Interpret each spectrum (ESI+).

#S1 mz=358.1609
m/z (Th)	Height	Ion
128.0704	24	C6H10NO2+
132.1035	9
162.0903	17
190.0863	17	C11H12NO2+
195.0770	9	C9H11N2O3+
207.1131	19	C11H15N2O2+
225.1239	29	C11H17N2O3+
231.1131	12	C13H15N2O2+
233.0912	22
251.1388	9	C13H19N2O3+
259.1071	9	C14H15N2O3+ (CH9NO4 lost)
277.1179	100	C14H17N2O4+ (CH7NO3 lost)
278.1215	19
340.1494	46	C15H22N3O6+ (H2O lost)
Interpretation: Ion C15H24N3O7+, likely [M+H]+ of C15H23N3O7; structure open. Likely class: Carboxylic acids and derivatives. Estimated probability 0.76. Eluted at 0.6 min.

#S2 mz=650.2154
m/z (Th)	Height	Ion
102.0550	46	C4H8NO2+
130.0500	31	C5H8NO3+
158.0459	38
199.0707	33	C8H11N2O4+
217.0813	69	C8H13N2O5+
227.0661	50	C9H11N2O5+
231.0985	33	C9H15N2O5+
245.0771	100	C9H13N2O6+
287.0888	42
328.1127	31
338.1004	23
346.1243	56	C13H20N3O8+
356.1091	28	C14H18N3O8+
364.1352	21	C13H22N3O9+
Interpretation: Ion C24H36N5O16+, likely [M+H]+ of C24H35N5O16; structure open. Estimated probability 0.95. Eluted at 2.7 min.
Candidates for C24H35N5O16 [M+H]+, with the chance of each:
- CC(=O)NC(CC(=O)O)C(=O)NC(CCC(=O)O)C(=O)NC(CC(=O)O)C(=O)NC(CCC(=O)O)C(=O)NC(C(=O)O)C(C)O (in silico): 19%
- something else: 81%

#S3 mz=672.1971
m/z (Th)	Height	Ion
217.0840	6	C11H14NaO3+
267.0585	8	C9H12N2NaO6+
271.0909	9	C9H16N2NaO6+
327.0810	16	C11H16N2NaO8+
340.1135	6	C14H18N3O7+
352.1146	12
386.1187	13
414.1096	5
424.0956	34
425.0994	6
515.1584	28
571.1502	14
644.1346	9
672.1965	100	precursor
Interpretation: Ion C24H35N5NaO16+, likely [M+Na]+ of C24H35N5O16; structure open. Estimated probability 0.91. Eluted at 2.8 min.
Candidates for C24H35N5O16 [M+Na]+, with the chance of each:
- CC(=O)NC(CC(=O)O)C(=O)NC(CCC(=O)O)C(=O)NC(CC(=O)O)C(=O)NC(CCC(=O)O)C(=O)NC(C(=O)O)C(C)O (in silico): 22%
- something else: 78%

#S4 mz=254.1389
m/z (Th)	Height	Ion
84.0454	5	C4H6NO+
84.0818	8	C5H10N+
91.0529	6
102.0560	5	C4H8NO2+
103.0538	17	C8H7+
105.0703	100	C8H9+
106.0725	7
110.0714	13
116.0703	7	C5H10NO2+
120.0801	39	C8H10N+
136.0739	6
158.0970	5	C11H12N+ (C2H8O4 lost)
218.1202	9
236.1285	35	C13H18NO3+ (H2O lost)
Interpretation: Ion C13H20NO4+, likely [M+H]+ of C13H19NO4; structure open. Estimated probability 0.90. Eluted at 2.8 min.

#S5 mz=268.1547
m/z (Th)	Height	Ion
91.0538	4	C7H7+
103.0530	7
105.0698	100	C8H9+
106.0719	13
134.0967	16	C9H12N+
144.0806	11	C10H10N+
148.1120	3
164.1073	3
176.1086	10
190.1236	5	C12H16NO+ (C2H6O3 lost)
209.1255	3
232.1319	5
250.1434	36	C14H20NO3+ (H2O lost)
251.1495	5
Interpretation: Ion C14H22NO4+, likely [M+H]+ of C14H21NO4; structure open. Estimated probability 0.91. Eluted at 3.2 min.
Candidates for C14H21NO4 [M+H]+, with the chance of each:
- CC1OC(O)C(NCCc2ccccc2)C(O)C1O (in silico): 11%
- 2-methyl-6-(2-phenylethylamino)oxane-3,4,5-triol, CC1OC(NCCc2ccccc2)C(O)C(O)C1O: 5%
- something else: 84%

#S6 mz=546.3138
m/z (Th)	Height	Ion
72.0811	6	C4H10N+
86.0965	18	C5H12N+
183.1130	21	C9H15N2O2+
185.1651	100	C10H21N2O+
186.1682	10
201.1242	44	C9H17N2O3+
211.1081	10	C10H15N2O3+
213.1600	85	C11H21N2O2+
214.1633	10
229.1190	30	C10H17N2O4+
298.1416	8
334.1587	6
342.2035	48	C16H28N3O5+
343.2054	9
Interpretation: Ion C24H44N5O9+, likely [M+H]+ of C24H43N5O9; structure open. Estimated probability 0.99. Eluted at 3.3 min.

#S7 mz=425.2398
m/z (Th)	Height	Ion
109.0759	25	C6H9N2+
120.0803	20	C8H10N+
126.1029	14	C6H12N3+
136.0765	12	C8H10NO+
150.0559	25	C8H8NO2+
153.0671	20
170.0927	74	C7H12N3O2+
180.1111	18
197.1396	27	C9H17N4O+
215.1386	11	C10H19N2O3+
224.1028	27	C10H14N3O3+
241.1297	93	C10H17N4O3+
242.1309	11
425.2400	100	precursor
Interpretation: Ion C20H33N4O6+, likely [M+H]+ of C20H32N4O6; structure open. Estimated probability 0.92. Eluted at 3.6 min.
Candidates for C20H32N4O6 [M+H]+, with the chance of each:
- Cn1cncc1CC(NC(=O)CCNC(=O)CCCCCCCCC(=O)O)C(=O)O (in silico): 23%
- something else: 77%

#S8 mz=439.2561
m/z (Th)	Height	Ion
86.0984	10
124.0863	9	C6H10N3+
126.1026	13	C6H12N3+
170.0929	61	C7H12N3O2+
180.1101	16
197.1398	23	C9H17N4O+
206.0936	10
215.1378	9
224.1054	18
229.1523	15
241.1300	92	C10H17N4O3+
242.1310	10
421.2416	11
439.2568	100	precursor
Interpretation: Ion C21H35N4O6+, likely [M+H]+ of C21H34N4O6; structure open. Estimated probability 0.91. Eluted at 3.9 min.

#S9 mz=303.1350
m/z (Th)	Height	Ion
120.0821	9
121.0876	13
124.0764	35	C7H10NO+
138.0916	14	C8H12NO+
180.1029	100	C10H14NO2+
181.1050	12
212.1061	8
214.1211	9
228.0900	10	C13H12N2O2+•
229.1350	27
243.1142	14
257.1293	44	C15H17N2O2+ (CH2O2 lost)
258.1344	7
285.1239	9	C16H17N2O3+ (H2O lost)
Interpretation: Ion C16H19N2O4+, likely [M+H]+ of C16H18N2O4; structure open. Estimated probability 0.96. Eluted at 4.3 min.

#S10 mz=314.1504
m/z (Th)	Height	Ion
99.0556	15	C4H7N2O+
100.0386	8	C4H6NO2+
110.0617	4
111.0551	30	C5H7N2O+
112.0382	14
136.0396	29	C7H6NO2+
153.0662	50	C7H9N2O2+
154.0500	62	C7H8NO3+
156.0793	8
159.1175	7	C12H15+
171.0767	100	C7H11N2O3+
172.0788	6
180.0759	5
221.0845	7
Interpretation: Ion formula probably C17H20N3O3+. Estimated probability 0.67. Eluted at 4.3 min.

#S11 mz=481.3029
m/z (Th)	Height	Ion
109.0769	12	C6H9N2+
124.0861	5	C6H10N3+
126.1032	9	C6H12N3+
153.0665	9	C7H9N2O2+
170.0929	47	C7H12N3O2+
180.1132	7	C9H14N3O+
197.1397	16	C9H17N4O+
206.0917	6	C10H12N3O2+
224.1033	14	C10H14N3O3+
241.1298	73	C10H17N4O3+
242.1333	8
259.1914	4
463.2911	9	C24H39N4O5+ (H2O lost)
481.3022	100	precursor
Interpretation: Ion C24H41N4O6+, likely [M+H]+ of C24H40N4O6; structure open. Estimated probability 0.98. Eluted at 4.6 min.
Candidates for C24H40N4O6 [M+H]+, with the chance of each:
- Cn1cncc1CC(NC(=O)CCNC(=O)CCCCCCCCCCCCC(=O)O)C(=O)O (in silico): 25%
- something else: 75%

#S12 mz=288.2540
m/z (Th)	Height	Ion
93.0698	7	C7H9+
105.0678	6
107.0849	7	C8H11+
109.1009	7	C8H13+
121.0135	13
137.0112	7
149.0230	8
153.0199	8
224.2384	10	C15H30N+ (CH2O2 + H2O lost)
252.2329	100	C16H30NO+ (2 H2O lost)
253.2385	15
270.2421	34	C16H32NO2+ (H2O lost)
271.0628	41
271.2457	10
Interpretation: Ion C16H34NO3+, likely [M+H]+ of C16H33NO3; structure open. Estimated probability 0.92. Eluted at 4.8 min.

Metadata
Species: Acinonyx jubatus
Acquired on: maXis
Preparation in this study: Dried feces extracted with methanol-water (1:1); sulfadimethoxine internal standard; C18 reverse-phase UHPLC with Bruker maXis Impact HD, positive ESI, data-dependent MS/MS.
Method: C18 positive ESI maXis
Time: DAY 20
Health: healthy
Material: feces
Title: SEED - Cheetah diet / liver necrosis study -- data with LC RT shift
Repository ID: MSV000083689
